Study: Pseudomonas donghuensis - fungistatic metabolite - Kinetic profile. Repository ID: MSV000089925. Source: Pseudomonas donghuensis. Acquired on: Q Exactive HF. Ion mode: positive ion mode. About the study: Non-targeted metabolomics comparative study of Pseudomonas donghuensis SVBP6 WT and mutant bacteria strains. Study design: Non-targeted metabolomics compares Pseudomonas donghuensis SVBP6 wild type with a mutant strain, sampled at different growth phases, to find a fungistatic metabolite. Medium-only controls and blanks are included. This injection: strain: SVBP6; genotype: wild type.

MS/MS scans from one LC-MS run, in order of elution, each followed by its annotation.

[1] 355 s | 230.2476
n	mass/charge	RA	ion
1	55.0549	23
2	57.0705	999	C4H9+
3	69.0703	38
4	71.0861	717	C5H11+
5	85.1016	373	C6H13+
6	230.2476	650	precursor
Call: The ion is C14H32NO+. Estimated probability 1.00.

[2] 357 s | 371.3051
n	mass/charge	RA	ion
1	55.0549	45	C4H7+
2	57.0704	78	C4H9+
3	60.0449	48	C2H6NO+
4	69.0701	83	C5H9+
5	72.0449	232	C3H6NO+
6	73.0471	55
7	91.0575	220
8	130.0655	189	C9H8N+
9	132.0803	40	C9H10N+
10	143.0728	70
11	144.0806	192	C10H10N+
12	157.0755	121	C10H9N2+
13	158.0831	92
14	167.0736	35
15	171.0914	301	C11H11N2+
16	188.1017	33
17	223.2178	81	C14H27N2+
18	224.2372	61	C15H30N+
19	254.2466	96
20	285.0087	84
21	303.3095	35
22	353.2945	999	C24H37N2+ (H2O lost)
23	354.3027	796	C24H38N2+•
24	371.3043	129	precursor
Call: The ion is C24H39N2O+. Class: Indoles and derivatives. Estimated probability 0.97.

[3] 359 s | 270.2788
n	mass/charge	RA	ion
1	57.0705	430	C4H9+
2	71.0861	502	C5H11+
3	74.0606	19
4	88.0761	10
5	102.0917	18
6	158.1538	477	C9H20NO+
7	270.2787	999	precursor
Call: C17H36NO+; most likely C17H35NO as [M+H]+. No structure assigned. Estimated probability 0.97.
Ranked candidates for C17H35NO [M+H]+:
- N,N-bis(2-ethylhexyl)formamide, CCCCC(CC)CN(C=O)CC(CC)CCCC (0.28)
- N,N-dioctylformamide, CCCCCCCCN(C=O)CCCCCCCC (0.06)
- N-octylnonanamide, CCCCCCCCNC(=O)CCCCCCCC (0.04)
- something else (0.62)

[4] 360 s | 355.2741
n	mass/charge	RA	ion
1	55.0547	45	C4H7+
2	57.0703	21	C4H9+
3	61.0111	19
4	68.0413	13
5	69.0704	85	C5H9+
6	71.0611	22	C3H7N2+
7	72.0448	25	C3H6NO+
8	79.0216	14
9	79.0546	19	C6H7+
10	81.0700	18	C6H9+
11	83.0858	32	C6H11+
12	89.0709	28	C3H9N2O+
13	91.0576	46
14	95.0163	15
15	95.0852	20	C7H11+
16	97.1011	21	C7H13+
17	106.0652	35	C7H8N+
18	109.1010	19	C8H13+
19	111.1171	13	C8H15+
20	130.0645	24	C9H8N+
21	132.0677	41	C8H8N2+•
22	133.0759	166	C8H9N2+
23	134.0593	22	C8H8NO+
24	145.0761	75	C9H9N2+
25	147.0913	15	C9H11N2+
26	157.0767	26	C10H9N2+
27	160.0633	66	C9H8N2O+•
28	161.0709	168	C9H9N2O+
29	173.0707	44	C10H9N2O+
30	285.0098	24
31	303.3296	22
32	310.3089	15
33	327.2800	113	C22H35N2+ (CO lost)
34	337.2639	84	C23H33N2+ (H2O lost)
35	339.8179	16
36	355.2740	999	precursor
Call: Ion formula probably C23H35N2O+. Estimated probability 0.60.

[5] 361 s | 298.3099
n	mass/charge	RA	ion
1	57.0705	347	C4H9+
2	60.0449	62	C2H6NO+
3	69.0704	23	C5H9+
4	71.0861	224	C5H11+
5	81.9552	13
6	83.0858	15
7	84.0812	20	C5H10N+
8	85.1017	111	C6H13+
9	102.0916	454	C5H12NO+
10	267.9951	16
11	284.0319	16
12	298.3100	999	precursor
Call: C19H40NO+; most likely C19H39NO as [M+H]+. No structure assigned. Class: Fatty Acyls. Estimated probability 0.94.
Ranked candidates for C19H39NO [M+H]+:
- N-methyloctadecanamide, CCCCCCCCCCCCCCCCCC(=O)NC (0.49)
- nonadecanamide, CCCCCCCCCCCCCCCCCCC(N)=O (0.07)
- something else (0.44)

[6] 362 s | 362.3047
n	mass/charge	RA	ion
1	57.0705	282	C4H9+
2	71.0861	160	C5H11+
3	72.0085	29
4	85.1016	88	C6H13+
5	107.0493	105	C7H7O+
6	111.0442	17
7	120.0444	162	C7H6NO+
8	121.0286	153	C7H5O2+
9	121.0392	26
10	121.0520	45
11	123.0439	16
12	138.0548	729	C7H8NO2+
13	166.0500	24
14	344.2573	31
15	362.3046	999	precursor
Call: The ion is C23H40NO2+. Estimated probability 1.00.

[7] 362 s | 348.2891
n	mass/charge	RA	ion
1	55.0549	9
2	57.0705	233	C4H9+
3	60.0449	21	C2H6NO+
4	69.0702	35	C5H9+
5	71.0861	146	C5H11+
6	72.0449	165	C3H6NO+
7	74.0605	16	C3H8NO+
8	79.0546	21	C6H7+
9	83.0858	23	C6H11+
10	85.1016	75	C6H13+
11	87.0695	13
12	87.0747	9
13	91.0543	22	C7H7+
14	97.1014	18	C7H13+
15	106.0653	80	C7H8N+
16	107.0493	364	C7H7O+
17	119.0492	52	C8H7O+
18	121.0648	82	C8H9O+
19	134.0600	65	C8H8NO+
20	135.0677	157	C8H9NO+•
21	148.0753	33	C9H10NO+
22	152.0703	253	C8H10NO2+
23	166.0863	22	C9H12NO2+
24	223.1848	10
25	223.2062	14
26	224.2370	26	C15H30N+
27	230.2480	12
28	254.2471	62	C16H32NO+ (C6H6O lost)
29	330.2778	12
30	331.2854	26
31	348.2890	999	precursor
Call: The ion is C22H38NO2+. Estimated probability 1.00.

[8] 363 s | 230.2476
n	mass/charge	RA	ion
1	57.0705	999	C4H9+
2	69.0703	23
3	71.0861	709	C5H11+
4	83.0859	21
5	85.1016	407	C6H13+
6	230.2475	655	precursor
Call: The ion is C14H32NO+. Estimated probability 1.00.

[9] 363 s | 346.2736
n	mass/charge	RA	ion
1	57.0705	306	C4H9+
2	71.0861	200	C5H11+
3	72.0085	60	C2H2NO2+
4	85.1015	106	C6H13+
5	91.0544	57	C7H7+
6	105.0337	999	C7H5O+
7	122.0598	28
8	150.0549	470	C8H8NO2+
9	164.0709	71	C9H10NO2+
10	346.2735	381	precursor
Call: C22H36NO2+; most likely C22H35NO2 as [M+H]+. No structure assigned. Estimated probability 0.92.

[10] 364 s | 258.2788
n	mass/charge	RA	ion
1	55.0548	54	C4H7+
2	57.0705	999	C4H9+
3	58.0658	124	C3H8N+
4	62.0242	55
5	69.0703	49	C5H9+
6	71.0861	750	C5H11+
7	76.0762	136	C3H10NO+
8	85.1017	347	C6H13+
9	106.0656	53
10	219.2675	174
11	258.2789	689	precursor
Call: C16H36NO+; most likely C16H35NO as [M+H]+. No structure assigned. Estimated probability 0.97.

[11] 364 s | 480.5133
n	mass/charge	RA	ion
1	57.0704	219	C4H9+
2	69.0703	48	C5H9+
3	71.0859	132	C5H11+
4	85.1016	105	C6H13+
5	193.0071	60
6	223.1981	110
7	256.2624	130
8	256.2929	54
9	284.2959	79	C18H38NO+
10	478.8639	55
11	480.5140	999	precursor
Call: The ion is C32H66NO+. Estimated probability 0.98.
Ranked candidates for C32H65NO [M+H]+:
- N-hexadecylhexadecanamide, CCCCCCCCCCCCCCCCNC(=O)CCCCCCCCCCCCCCC (0.26)
- something else (0.74)

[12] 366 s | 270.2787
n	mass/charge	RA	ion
1	57.0705	342	C4H9+
2	69.0704	12
3	71.0861	217	C5H11+
4	85.1016	110	C6H13+
5	88.0760	7
6	158.1540	16	C9H20NO+
7	270.2787	999	precursor
Call: The ion is C17H36NO+. Estimated probability 1.00.
